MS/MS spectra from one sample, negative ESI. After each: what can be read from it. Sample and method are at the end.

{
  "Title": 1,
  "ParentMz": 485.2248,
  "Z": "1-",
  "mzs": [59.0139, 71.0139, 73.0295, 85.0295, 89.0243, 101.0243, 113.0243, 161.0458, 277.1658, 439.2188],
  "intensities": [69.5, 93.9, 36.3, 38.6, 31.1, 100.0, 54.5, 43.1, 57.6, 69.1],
  "ann": ["C2H3O2-", "C3H3O2-", "C3H5O2-", "C4H5O2-", "C3H5O3-", "C4H5O3-", "C5H5O3-", "", "C13H25O6-", "C19H35O11- (loss of CH2O2)"]
}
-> Composition C20H37O13-; not identified further.

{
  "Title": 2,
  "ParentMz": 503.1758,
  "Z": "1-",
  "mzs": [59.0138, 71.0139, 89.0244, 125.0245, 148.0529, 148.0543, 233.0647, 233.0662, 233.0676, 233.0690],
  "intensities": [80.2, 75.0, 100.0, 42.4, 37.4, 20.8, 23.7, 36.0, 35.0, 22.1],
  "ann": ["C2H3O2-", "C3H3O2-", "C3H5O3-", "C6H5O3-", "", "", "C9H13O7-", "C9H13O7-", "C9H13O7-", "C9H13O7-"]
}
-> Ion C22H31O13-, likely [M+HCOO]- of C21H30O11; structure open. Another ion of the same compound would help confirm this.

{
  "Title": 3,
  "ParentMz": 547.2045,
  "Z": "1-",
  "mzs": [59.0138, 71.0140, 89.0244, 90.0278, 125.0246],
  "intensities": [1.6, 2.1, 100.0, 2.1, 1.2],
  "ann": ["", "", "C3H5O3-", "", ""]
}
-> Composition C24H35O14-; not identified further.
